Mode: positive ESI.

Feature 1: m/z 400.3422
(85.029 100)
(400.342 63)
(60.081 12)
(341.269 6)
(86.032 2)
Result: Ion formula C23H46NO4+; adduct and structure open. Class: Fatty Acyls. RT = 310 s

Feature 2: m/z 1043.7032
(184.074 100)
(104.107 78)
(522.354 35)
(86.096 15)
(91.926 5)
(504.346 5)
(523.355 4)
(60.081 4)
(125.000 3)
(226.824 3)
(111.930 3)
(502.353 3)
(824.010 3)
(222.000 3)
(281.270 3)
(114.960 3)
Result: Ion formula C52H105N2O14P2+; adduct and structure open. Class: Glycerophospholipids. RT = 312 s

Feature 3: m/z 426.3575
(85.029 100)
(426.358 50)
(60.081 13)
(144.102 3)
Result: Ion formula C25H48NO4+; adduct and structure open. Class: Fatty Acyls. RT = 312 s

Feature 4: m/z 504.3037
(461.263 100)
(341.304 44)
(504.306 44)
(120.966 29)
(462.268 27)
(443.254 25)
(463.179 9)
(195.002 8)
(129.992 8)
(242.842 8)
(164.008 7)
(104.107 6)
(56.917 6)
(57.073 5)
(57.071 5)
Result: Assigned ions: 461.263 C21H43NaO7P+, 443.254 C21H41NaO6P+, 341.304 C21H41O3+, 195.002 C3H9NaO6P+. Tentative: LPE 18:0 (C23H48NO7P, [M+Na]+). Belongs to lysophosphatidylethanolamine. RT = 319 s

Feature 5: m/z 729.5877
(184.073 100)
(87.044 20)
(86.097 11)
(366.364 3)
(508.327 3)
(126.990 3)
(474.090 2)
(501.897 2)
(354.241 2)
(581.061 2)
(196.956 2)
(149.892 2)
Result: Lipid: SM 36:2;O2 (C41H81N2O6P, [M+H]+). RT = 320 s

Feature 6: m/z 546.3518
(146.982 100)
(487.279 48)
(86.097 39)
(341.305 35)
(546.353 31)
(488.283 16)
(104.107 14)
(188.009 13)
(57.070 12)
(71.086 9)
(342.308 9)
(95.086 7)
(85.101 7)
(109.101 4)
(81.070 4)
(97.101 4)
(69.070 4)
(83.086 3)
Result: Main product ions: 487.279 C23H45NaO7P+, 341.305 C21H41O3+, 146.982 C2H5NaO4P+, 86.097 C5H12N+. Ion formula C26H54NNaO7P+; adduct and structure open. Class: Glycerophospholipids. RT = 320 s

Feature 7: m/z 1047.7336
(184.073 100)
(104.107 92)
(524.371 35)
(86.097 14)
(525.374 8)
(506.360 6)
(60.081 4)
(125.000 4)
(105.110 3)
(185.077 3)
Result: Ion formula C52H109N2O14P2+; adduct and structure open. Class: Glycerophospholipids. RT = 323 s

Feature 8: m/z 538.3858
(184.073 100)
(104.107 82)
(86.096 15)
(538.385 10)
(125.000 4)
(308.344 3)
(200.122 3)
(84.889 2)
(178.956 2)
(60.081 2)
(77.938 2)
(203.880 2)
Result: Lipid: LPC 19:0 (C27H56NO7P, [M+H]+). RT = 331 s

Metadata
Sample origin: Rattus norvegicus
Instrument: Q Exactive
Preparation in this study: Thermo Q Exactive, C18 reversed-phase UHPLC, positive polarity LC-MS/MS, 5 uL injection.
Sample metadata: material: plasma; method: C18 RP-UHPLC, Q Exactive, positive mode
Tags: Urine, Plasma, metabolomics
